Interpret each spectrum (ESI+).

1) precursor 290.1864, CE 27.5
strong (>30%): 272.176 [C16H22N3O+ (loss of H2O)] 245.165 [C15H21N2O+ (loss of CH3NO)]
medium (5-30%): 255.149 [C16H19N2O+ (loss of H2O + NH3)] 199.123 [C13H15N2+ (loss of C3H9NO2)] 290.187 [precursor] 109.077 [C6H9N2+] 227.154 [C15H19N2+ (loss of CH5NO2)] 84.082 [C5H10N+] 216.125 200.144 [C14H18N+ (loss of C2H6N2O2)]
weak (<5%): 185.107 [C12H13N2+] 203.118 [C12H15N2O+ (loss of C4H9NO)] 70.066 [C4H8N+] 158.096 [C11H12N+] 227.119 [C14H15N2O+ (loss of C2H9NO)] 120.081 [C8H10N+] 172.112 [C12H14N+] 263.175 200.108 202.159 129.102 228.138
Interpretation: C16H24N3O2+ fits the precursor and fragments; [M+H]+ of C16H23N3O2. Structure not assigned.

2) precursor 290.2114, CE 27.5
strong (>30%): 290.211 [precursor] 176.143 [C12H18N+]
medium (5-30%): 118.065 [C8H8N+]
weak (<5%): 69.071 [C5H9+] 84.081 [C5H10N+] 132.081 [C9H10N+] 81.071 [C6H9+] 146.096 [C10H12N+] 147.044 [C9H7O2+] 73.029 [C3H5O2+] 84.045 [C4H6NO+] 73.066 [C4H9O+] 93.071 [C7H9+] 55.055 [C4H7+] 107.086 [C8H11+] 109.101 70.066 95.086 144.138 246.148 67.055 133.089
Interpretation: Composition C18H28NO2+; not identified further. Likely class: Pyridines and derivatives. Confidence 0.99.

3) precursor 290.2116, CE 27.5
strong (>30%): 290.212 [precursor] 176.143 [C12H18N+]
medium (5-30%): 69.071 [C5H9+] 118.065 [C8H8N+] 132.102 [C6H14NO2+] 150.113 70.066 [C4H8N+] 88.076 [C4H10NO+]
weak (<5%): 81.071 [C6H9+] 84.081 [C5H10N+] 95.086 [C7H11+] 146.096 [C10H12N+] 132.081 [C9H10N+] 57.071 [C4H9+] 55.055 70.074 93.071 123.117 246.243 67.055 147.044 107.086
Interpretation: Composition C18H28NO2+; not identified further. Confidence 0.98.

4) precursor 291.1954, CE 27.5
strong (>30%): 167.107 121.102 [C9H13+] 95.086 [C7H11+] 81.071 [C6H9+]
medium (5-30%): 93.070 [C7H9+] 69.071 [C5H9+] 107.086 [C8H11+] 109.102 [C8H13+] 109.065 [C7H9O+] 105.070 [C8H9+] 79.055 [C6H7+] 67.055 [C5H7+] 291.197 [precursor] 149.096 [C10H13O+] 233.154 273.258 83.086 [C6H11+] 123.117 [C9H15+] 91.055 [C7H7+] 55.055 [C4H7+] 119.086 [C9H11+] 273.185 [C18H25O2+ (loss of H2O)]
Interpretation: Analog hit: FA 18:3;O | [M+H-H2O]+ | delta +13.9793 | +O -H2. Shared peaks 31, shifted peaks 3. That gives C18H27O3+. The formula is firmer than the structure.

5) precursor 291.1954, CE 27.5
strong (>30%): 145.101 [C11H13+] 91.055 [C7H7+] 131.086 [C10H11+] 81.071 [C6H9+] 105.070 [C8H9+] 79.055 [C6H7+] 93.070 [C7H9+] 55.055 [C4H7+] 143.086 [C11H11+] 67.055 [C5H7+] 273.185 [C18H25O2+ (loss of H2O)] 95.086 [C7H11+] 117.070 [C9H9+] 119.086 [C9H11+] 107.086 [C8H11+] 291.195 [precursor] 69.071 [C5H9+] 121.101 [C9H13+] 151.076 [C9H11O2+]
medium (5-30%): 83.086 [C6H11+] 133.101 [C10H13+] 157.101 [C12H13+]
Interpretation: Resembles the [M+H-H2O]+ spectrum of FA 18:4;O (m/z 275.2006); the precursor differs by +O. 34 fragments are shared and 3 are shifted. Ion formula C18H27O3+. Most simply an extra oxygen (hydroxylated or oxidized form), position undetermined. The link is tentative.

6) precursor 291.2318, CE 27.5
strong (>30%): 93.070 [C7H9+] 291.232 [precursor] 79.055 [C6H7+] 135.117 [C10H15+] 107.086 [C8H11+] 121.101 [C9H13+] 81.071 [C6H9+] 67.055 [C5H7+]
medium (5-30%): 91.055 [C7H7+] 95.086 [C7H11+] 149.133 [C11H17+] 55.055 [C4H7+] 105.070 [C8H9+] 119.086 [C9H11+] 69.071 [C5H9+] 133.101 [C10H13+] 109.102 [C8H13+] 163.148 [C12H19+] 147.117 [C11H15+] 161.133 [C12H17+] 259.206 [C18H27O+ (loss of CH4O)] 159.117 [C12H15+]
Interpretation: Composition C19H31O2+; not identified further. Confidence 1.00.

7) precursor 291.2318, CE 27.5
strong (>30%): 93.070 [C7H9+] 291.231 [precursor] 79.055 [C6H7+] 135.117 [C10H15+] 107.086 [C8H11+] 81.071 [C6H9+] 121.102 [C9H13+] 67.055 [C5H7+] 149.133 [C11H17+] 95.086 [C7H11+]
medium (5-30%): 91.055 [C7H7+] 105.070 [C8H9+] 55.055 [C4H7+] 109.102 [C8H13+] 69.071 [C5H9+] 119.086 [C9H11+] 133.101 [C10H13+] 147.117 [C11H15+] 83.086 [C6H11+] 163.148 [C12H19+] 161.133 [C12H17+] 145.101 [C11H13+]
Interpretation: Composition C19H31O2+; not identified further. Likely class: Fatty Acyls. Confidence 1.00.

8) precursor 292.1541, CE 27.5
strong (>30%): 292.154 [precursor]
medium (5-30%): 274.144 [C16H20NO3+ (loss of H2O)] 160.076 [C10H10NO+] 204.066 [C11H10NO3+ (loss of C5H12O)]
weak (<5%): 146.060 [C9H8NO+] 262.144 [C15H20NO3+ (loss of CH2O)] 145.052 220.133 [C13H18NO2+ (loss of C3H4O2)] 122.060 [C7H8NO+] 235.084 173.084 217.073 134.060 [C8H8NO+] 230.154 [C15H20NO+ (loss of CH2O3)] 79.055 [C6H7+] 81.071 [C6H9+] 107.086 [C8H11+] 132.045 [C8H6NO+] 91.055 [C7H7+] 109.053 244.134 [C15H18NO2+ (loss of CH4O2)] 93.070 [C7H9+]
Interpretation: Ion C16H22NO4+, likely [M+H]+ of C16H21NO4; structure open. Confidence 0.84.

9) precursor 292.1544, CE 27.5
strong (>30%): 292.154 [precursor]
medium (5-30%): 262.144 [C15H20NO3+ (loss of CH2O)] 122.060 [C7H8NO+] 235.084 [C12H13NO4+•]
weak (<5%): 222.076 [C11H12NO4+ (loss of C5H10)] 179.131 [C11H17NO+•] 81.071 [C6H9+] 234.149 [C14H20NO2+ (loss of C2H2O2)] 79.055 [C6H7+] 95.086 [C7H11+] 93.070 [C7H9+] 91.055 [C7H7+] 107.086 [C8H11+] 146.060 [C9H8NO+] 105.070 [C8H9+] 190.122 244.134 [C15H18NO2+ (loss of CH4O2)] 55.055 [C4H7+] 160.076 [C10H10NO+] 67.055 [C5H7+] 164.107 [C10H14NO+] 192.066 [C10H10NO3+]
Interpretation: Composition C16H22NO4+; not identified further. Confidence 0.91.

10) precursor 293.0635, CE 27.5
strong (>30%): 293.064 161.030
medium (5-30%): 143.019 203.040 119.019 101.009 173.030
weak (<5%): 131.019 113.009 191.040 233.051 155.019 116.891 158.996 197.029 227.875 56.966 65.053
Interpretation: No confident match or formula.

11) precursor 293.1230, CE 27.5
strong (>30%): 85.029 [C4H5O2+] 81.071 [C6H9+] 275.201 71.050 [C4H7O+] 83.050 [C5H7O+] 79.055 [C6H7+] 67.055 [C5H7+]
medium (5-30%): 107.086 [C8H11+] 93.070 [C7H9+] 95.086 [C7H11+] 111.045 [C6H7O2+] 129.055 [C6H9O3+] 55.055 [C4H7+] 105.070 [C8H9+] 69.071 [C5H9+] 91.055 [C7H7+] 119.086 [C9H11+] 133.101 [C10H13+] 121.101 [C9H13+] 95.050 [C6H7O+] 109.065 [C7H9O+] 57.034 [C3H5O+]
Interpretation: Composition C12H21O8+; not identified further. Confidence 0.99.

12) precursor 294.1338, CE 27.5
strong (>30%): 294.134 [precursor] 84.081 [C5H10N+] 120.081 [C8H10N+]
medium (5-30%): 219.102 [C13H15O3+ (loss of C2H5NO2)] 147.077 130.050 [C5H8NO3+] 173.096 [C12H13O+] 159.117 [C12H15+] 84.045 [C4H6NO+] 131.086 [C10H11+] 119.086 [C9H11+] 191.107 [C12H15O2+] 135.081 [C9H11O+] 187.112 [C13H15O+] 129.102 175.112 [C12H15O+] 145.101 [C11H13+] 149.096 [C10H13O+] 107.086 [C8H11+] 105.070 [C8H9+] 70.066 [C4H8N+] 161.096 [C11H13O+]
Interpretation: Composition C15H20NO5+; not identified further. Confidence 0.99.

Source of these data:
Organism listed for the study: Sedum alfredii
Instrument: Q Exactive
Project: Reference metabolome of Sedum alfredii, several tissues, redundant spectra removed
